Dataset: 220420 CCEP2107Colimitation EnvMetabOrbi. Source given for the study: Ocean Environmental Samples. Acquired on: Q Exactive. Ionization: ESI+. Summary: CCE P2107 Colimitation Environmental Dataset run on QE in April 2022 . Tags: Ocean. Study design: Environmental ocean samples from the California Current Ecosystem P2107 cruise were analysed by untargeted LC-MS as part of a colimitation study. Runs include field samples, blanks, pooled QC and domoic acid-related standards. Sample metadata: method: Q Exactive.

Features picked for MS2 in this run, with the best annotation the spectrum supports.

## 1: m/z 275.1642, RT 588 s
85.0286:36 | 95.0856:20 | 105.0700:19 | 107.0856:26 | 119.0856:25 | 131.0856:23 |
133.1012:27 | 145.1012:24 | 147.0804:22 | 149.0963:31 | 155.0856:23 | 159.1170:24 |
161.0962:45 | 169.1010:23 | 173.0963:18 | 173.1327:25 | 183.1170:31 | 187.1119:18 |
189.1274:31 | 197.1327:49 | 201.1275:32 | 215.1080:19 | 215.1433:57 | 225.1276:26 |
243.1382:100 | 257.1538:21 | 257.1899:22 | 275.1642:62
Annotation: The ion is C17H23O3+.
Peak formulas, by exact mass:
  275.1642 C17H23O3+ precursor
  257.1538 C17H21O2+ (loss of H2O)
  243.1382 C16H19O2+ (loss of CH4O)
  225.1276 C16H17O+ (loss of CH6O2)
  215.1433 C15H19O+ (loss of C2H4O2)
  201.1275 C14H17O+ (loss of C3H6O2)
  197.1327 C15H17+ (loss of C2H6O3)
  189.1274 C13H17O+ (loss of C4H6O2)
  187.1119 C13H15O+ (loss of C4H8O2)
  183.1170 C14H15+ (loss of C3H8O3)
  173.1327 C13H17+
  173.0963 C12H13O+
  169.1010 C13H13+
  161.0962 C11H13O+
  159.1170 C12H15+
  155.0856 C12H11+
  149.0963 C10H13O+
  147.0804 C10H11O+
  145.1012 C11H13+
  133.1012 C10H13+
  131.0856 C10H11+
  119.0856 C9H11+
  107.0856 C8H11+
  105.0700 C8H9+
  95.0856 C7H11+
  85.0286 C4H5O2+

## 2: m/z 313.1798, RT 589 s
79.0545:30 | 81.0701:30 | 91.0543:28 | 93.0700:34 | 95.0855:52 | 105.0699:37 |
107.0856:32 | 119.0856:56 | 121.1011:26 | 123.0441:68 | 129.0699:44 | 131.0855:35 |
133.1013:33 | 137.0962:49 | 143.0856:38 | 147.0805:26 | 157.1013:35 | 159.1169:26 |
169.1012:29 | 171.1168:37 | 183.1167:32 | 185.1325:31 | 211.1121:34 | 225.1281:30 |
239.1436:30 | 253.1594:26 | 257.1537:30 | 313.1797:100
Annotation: The ion is C20H25O3+.
Peak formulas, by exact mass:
  313.1797 C20H25O3+ precursor
  257.1537 C17H21O2+ (loss of C3H4O)
  253.1594 C18H21O+ (loss of C2H4O2)
  239.1436 C17H19O+ (loss of C3H6O2)
  225.1281 C16H17O+ (loss of C4H8O2)
  211.1121 C15H15O+
  185.1325 C14H17+
  183.1167 C14H15+
  171.1168 C13H15+
  169.1012 C13H13+
  159.1169 C12H15+
  157.1013 C12H13+
  147.0805 C10H11O+
  143.0856 C11H11+
  137.0962 C9H13O+
  133.1013 C10H13+
  131.0855 C10H11+
  129.0699 C10H9+
  123.0441 C7H7O2+
  121.1011 C9H13+
  119.0856 C9H11+
  107.0856 C8H11+
  105.0699 C8H9+
  95.0855 C7H11+
  93.0700 C7H9+
  91.0543 C7H7+
  81.0701 C6H9+
  79.0545 C6H7+

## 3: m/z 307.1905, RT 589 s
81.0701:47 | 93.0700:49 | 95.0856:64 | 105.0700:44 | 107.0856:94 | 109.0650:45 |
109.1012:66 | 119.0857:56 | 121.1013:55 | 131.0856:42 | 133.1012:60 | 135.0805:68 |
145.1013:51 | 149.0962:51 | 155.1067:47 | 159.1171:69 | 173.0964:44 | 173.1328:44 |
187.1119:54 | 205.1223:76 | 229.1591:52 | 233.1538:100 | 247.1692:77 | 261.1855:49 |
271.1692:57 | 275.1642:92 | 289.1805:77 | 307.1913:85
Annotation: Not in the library, but it fragments like Damsin (C=C1C(=O)OC2C1CCC(C)C1CCC(=O)C12C) offset by +58.0419 = +C3H6O. That gives C18H26O4 ([M+H]+). Treat the relationship as a lead only.
Peak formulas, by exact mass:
  307.1913 C18H27O4+ precursor
  289.1805 C18H25O3+ (loss of H2O)
  271.1692 C18H23O2+ (loss of 2 H2O)
  261.1855 C17H25O2+ (loss of CH2O2)
  247.1692 C16H23O2+ (loss of C2H4O2)
  233.1538 C15H21O2+ (loss of C3H6O2)
  229.1591 C16H21O+ (loss of C2H6O3)
  205.1223 C13H17O2+
  187.1119 C13H15O+
  173.0964 C12H13O+
  159.1171 C12H15+
  155.1067 C9H15O2+
  149.0962 C10H13O+
  145.1013 C11H13+
  135.0805 C9H11O+
  133.1012 C10H13+
  131.0856 C10H11+
  121.1013 C9H13+
  119.0857 C9H11+
  109.0650 C7H9O+
  107.0856 C8H11+
  105.0700 C8H9+
  95.0856 C7H11+
  93.0700 C7H9+
  81.0701 C6H9+

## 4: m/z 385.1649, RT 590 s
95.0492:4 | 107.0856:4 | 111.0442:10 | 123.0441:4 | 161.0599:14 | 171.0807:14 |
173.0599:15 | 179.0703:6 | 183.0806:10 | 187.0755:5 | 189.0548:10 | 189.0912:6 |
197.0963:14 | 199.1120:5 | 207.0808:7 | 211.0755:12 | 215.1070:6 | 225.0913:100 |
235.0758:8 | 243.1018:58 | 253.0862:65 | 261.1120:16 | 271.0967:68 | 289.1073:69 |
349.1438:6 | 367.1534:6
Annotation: The ion is C22H25O6+.
Peak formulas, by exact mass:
  367.1534 C22H23O5+ (loss of H2O)
  349.1438 C22H21O4+ (loss of 2 H2O)
  289.1073 C16H17O5+ (loss of C6H8O)
  271.0967 C16H15O4+
  261.1120 C15H17O4+
  253.0862 C16H13O3+
  243.1018 C15H15O3+
  235.0758 C16H11O2+
  225.0913 C15H13O2+
  215.1070 C14H15O2+
  211.0755 C14H11O2+
  207.0808 C15H11O+
  199.1120 C14H15O+
  197.0963 C14H13O+
  189.0912 C12H13O2+
  189.0548 C11H9O3+
  187.0755 C12H11O2+
  183.0806 C13H11O+
  179.0703 C10H11O3+
  173.0599 C11H9O2+
  171.0807 C12H11O+
  161.0599 C10H9O2+
  123.0441 C7H7O2+
  111.0442 C6H7O2+
  107.0856 C8H11+
  95.0492 C6H7O+

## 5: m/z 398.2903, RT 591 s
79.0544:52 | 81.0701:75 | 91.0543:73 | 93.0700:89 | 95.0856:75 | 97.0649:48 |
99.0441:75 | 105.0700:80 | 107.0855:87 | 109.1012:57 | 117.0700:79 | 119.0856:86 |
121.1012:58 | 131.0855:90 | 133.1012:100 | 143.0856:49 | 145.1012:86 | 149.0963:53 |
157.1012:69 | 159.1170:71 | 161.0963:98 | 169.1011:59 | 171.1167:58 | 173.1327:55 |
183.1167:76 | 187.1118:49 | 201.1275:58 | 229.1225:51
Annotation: The ion is C22H40NO5+.
Peak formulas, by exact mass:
  201.1275 C14H17O+
  187.1118 C13H15O+
  183.1167 C14H15+
  173.1327 C13H17+
  171.1167 C13H15+
  169.1011 C13H13+
  161.0963 C11H13O+
  159.1170 C12H15+
  157.1012 C12H13+
  149.0963 C10H13O+
  145.1012 C11H13+
  143.0856 C11H11+
  133.1012 C10H13+
  131.0855 C10H11+
  121.1012 C9H13+
  119.0856 C9H11+
  117.0700 C9H9+
  109.1012 C8H13+
  107.0855 C8H11+
  105.0700 C8H9+
  99.0441 C5H7O2+
  97.0649 C6H9O+
  95.0856 C7H11+
  93.0700 C7H9+
  91.0543 C7H7+
  81.0701 C6H9+
  79.0544 C6H7+

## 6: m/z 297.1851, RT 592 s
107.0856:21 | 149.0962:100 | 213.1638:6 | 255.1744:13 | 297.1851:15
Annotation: The ion is C20H25O2+.
Peak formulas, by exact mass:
  297.1851 C20H25O2+ precursor
  255.1744 C18H23O+ (loss of C2H2O)
  213.1638 C16H21+ (loss of C4H4O2)
  149.0962 C10H13O+
  107.0856 C8H11+

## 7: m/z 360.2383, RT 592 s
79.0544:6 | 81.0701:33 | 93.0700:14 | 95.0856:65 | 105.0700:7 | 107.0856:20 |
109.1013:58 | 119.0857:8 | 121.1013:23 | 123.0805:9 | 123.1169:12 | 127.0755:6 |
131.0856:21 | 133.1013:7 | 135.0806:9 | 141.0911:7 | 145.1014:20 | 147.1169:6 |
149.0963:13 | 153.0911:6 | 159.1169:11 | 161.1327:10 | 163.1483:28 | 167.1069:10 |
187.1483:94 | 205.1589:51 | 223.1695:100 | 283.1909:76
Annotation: Ion C18H34NO6+, likely [M+NH4]+ of C18H30O6; structure open.
Peak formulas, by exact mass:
  283.1909 C16H27O4+ (loss of C2H7NO2)
  223.1695 C14H23O2+
  187.1483 C14H19+
  167.1069 C10H15O2+
  163.1483 C12H19+
  161.1327 C12H17+
  159.1169 C12H15+
  153.0911 C9H13O2+
  149.0963 C10H13O+
  147.1169 C11H15+
  145.1014 C11H13+
  141.0911 C8H13O2+
  135.0806 C9H11O+
  133.1013 C10H13+
  131.0856 C10H11+
  127.0755 C7H11O2+
  123.1169 C9H15+
  123.0805 C8H11O+
  121.1013 C9H13+
  119.0857 C9H11+
  109.1013 C8H13+
  107.0856 C8H11+
  105.0700 C8H9+
  95.0856 C7H11+
  93.0700 C7H9+
  81.0701 C6H9+
  79.0544 C6H7+

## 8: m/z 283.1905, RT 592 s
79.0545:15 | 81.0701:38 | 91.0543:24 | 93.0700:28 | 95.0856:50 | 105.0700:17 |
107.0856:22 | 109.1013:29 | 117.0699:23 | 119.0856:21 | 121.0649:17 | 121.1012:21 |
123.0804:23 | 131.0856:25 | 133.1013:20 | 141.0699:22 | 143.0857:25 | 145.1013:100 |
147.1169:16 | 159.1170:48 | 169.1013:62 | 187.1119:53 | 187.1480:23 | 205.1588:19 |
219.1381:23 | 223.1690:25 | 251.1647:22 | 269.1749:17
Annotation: The ion is C16H27O4+.
Peak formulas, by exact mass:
  269.1749 C15H25O4+ (loss of CH2)
  251.1647 C15H23O3+ (loss of CH4O)
  223.1690 C14H23O2+ (loss of C2H4O2)
  219.1381 C14H19O2+ (loss of C2H8O2)
  205.1588 C14H21O+ (loss of C2H6O3)
  187.1480 C14H19+ (loss of C2H8O4)
  187.1119 C13H15O+ (loss of C3H12O3)
  169.1013 C13H13+
  147.1169 C11H15+
  145.1013 C11H13+
  143.0857 C11H11+
  141.0699 C11H9+
  133.1013 C10H13+
  131.0856 C10H11+
  123.0804 C8H11O+
  121.1012 C9H13+
  121.0649 C8H9O+
  119.0856 C9H11+
  117.0699 C9H9+
  109.1013 C8H13+
  107.0856 C8H11+
  105.0700 C8H9+
  95.0856 C7H11+
  93.0700 C7H9+
  91.0543 C7H7+
  81.0701 C6H9+
  79.0545 C6H7+

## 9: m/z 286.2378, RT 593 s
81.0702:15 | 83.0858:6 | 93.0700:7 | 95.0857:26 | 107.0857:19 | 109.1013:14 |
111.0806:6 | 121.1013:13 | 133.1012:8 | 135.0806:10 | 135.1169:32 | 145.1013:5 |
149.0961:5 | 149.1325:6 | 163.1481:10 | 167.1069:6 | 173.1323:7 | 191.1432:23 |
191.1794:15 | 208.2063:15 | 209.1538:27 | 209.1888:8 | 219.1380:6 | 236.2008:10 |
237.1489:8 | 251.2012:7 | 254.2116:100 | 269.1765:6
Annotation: The ion is C16H32NO3+.
Peak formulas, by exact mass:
  254.2116 C15H28NO2+ (loss of CH4O)
  251.2012 C16H27O2+ (loss of H2O + NH3)
  236.2008 C15H26NO+ (loss of CH6O2)
  209.1538 C13H21O2+ (loss of C3H11NO)
  208.2063 C14H26N+ (loss of C2H6O3)
  191.1794 C14H23+ (loss of C2H9NO3)
  191.1432 C13H19O+ (loss of C3H13NO2)
  173.1323 C13H17+
  149.1325 C11H17+
  149.0961 C10H13O+
  145.1013 C11H13+
  135.1169 C10H15+
  135.0806 C9H11O+
  133.1012 C10H13+
  121.1013 C9H13+
  111.0806 C7H11O+
  109.1013 C8H13+
  107.0857 C8H11+
  95.0857 C7H11+
  93.0700 C7H9+
  83.0858 C6H11+
  81.0702 C6H9+

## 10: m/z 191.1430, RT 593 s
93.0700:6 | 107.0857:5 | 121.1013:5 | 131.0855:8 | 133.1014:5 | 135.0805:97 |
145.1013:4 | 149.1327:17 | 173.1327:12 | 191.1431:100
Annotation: The ion is C13H19O+.
Peak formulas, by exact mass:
  191.1431 C13H19O+ precursor
  173.1327 C13H17+ (loss of H2O)
  149.1327 C11H17+ (loss of C2H2O)
  145.1013 C11H13+ (loss of C2H6O)
  135.0805 C9H11O+ (loss of C4H8)
  133.1014 C10H13+ (loss of C3H6O)
  131.0855 C10H11+ (loss of C3H8O)
  121.1013 C9H13+ (loss of C4H6O)
  107.0857 C8H11+ (loss of C5H8O)
  93.0700 C7H9+ (loss of C6H10O)

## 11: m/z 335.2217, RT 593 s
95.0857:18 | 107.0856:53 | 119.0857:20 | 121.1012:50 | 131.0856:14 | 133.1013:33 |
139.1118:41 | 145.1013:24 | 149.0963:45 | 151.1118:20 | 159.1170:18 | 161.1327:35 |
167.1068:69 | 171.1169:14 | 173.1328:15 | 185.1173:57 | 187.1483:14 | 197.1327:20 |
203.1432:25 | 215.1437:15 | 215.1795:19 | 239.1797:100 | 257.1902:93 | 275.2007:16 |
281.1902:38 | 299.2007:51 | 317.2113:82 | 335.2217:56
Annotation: The ion is C20H31O4+.
Peak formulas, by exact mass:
  335.2217 C20H31O4+ precursor
  317.2113 C20H29O3+ (loss of H2O)
  299.2007 C20H27O2+ (loss of 2 H2O)
  281.1902 C20H25O+ (loss of 3 H2O)
  275.2007 C18H27O2+ (loss of C2H4O2)
  257.1902 C18H25O+ (loss of C2H6O3)
  239.1797 C18H23+ (loss of C2H8O4)
  215.1795 C16H23+
  215.1437 C15H19O+
  203.1432 C14H19O+
  187.1483 C14H19+
  185.1173 C10H17O3+
  173.1328 C13H17+
  171.1169 C13H15+
  167.1068 C10H15O2+
  161.1327 C12H17+
  159.1170 C12H15+
  151.1118 C10H15O+
  149.0963 C10H13O+
  145.1013 C11H13+
  139.1118 C9H15O+
  133.1013 C10H13+
  131.0856 C10H11+
  121.1012 C9H13+
  119.0857 C9H11+
  107.0856 C8H11+
  95.0857 C7H11+

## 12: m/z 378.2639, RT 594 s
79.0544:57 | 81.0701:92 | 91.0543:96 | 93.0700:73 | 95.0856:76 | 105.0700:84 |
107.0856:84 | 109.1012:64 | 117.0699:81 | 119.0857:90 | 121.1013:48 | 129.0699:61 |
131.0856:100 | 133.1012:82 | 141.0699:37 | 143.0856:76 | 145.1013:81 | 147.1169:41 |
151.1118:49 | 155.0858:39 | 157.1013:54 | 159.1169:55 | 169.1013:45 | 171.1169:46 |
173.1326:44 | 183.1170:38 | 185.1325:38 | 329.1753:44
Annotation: The ion is C22H36NO4+.
Peak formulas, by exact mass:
  185.1325 C14H17+
  183.1170 C14H15+
  173.1326 C13H17+
  171.1169 C13H15+
  169.1013 C13H13+
  159.1169 C12H15+
  157.1013 C12H13+
  155.0858 C12H11+
  151.1118 C10H15O+
  147.1169 C11H15+
  145.1013 C11H13+
  143.0856 C11H11+
  141.0699 C11H9+
  133.1012 C10H13+
  131.0856 C10H11+
  129.0699 C10H9+
  121.1013 C9H13+
  119.0857 C9H11+
  117.0699 C9H9+
  109.1012 C8H13+
  107.0856 C8H11+
  105.0700 C8H9+
  95.0856 C7H11+
  93.0700 C7H9+
  91.0543 C7H7+
  81.0701 C6H9+
  79.0544 C6H7+
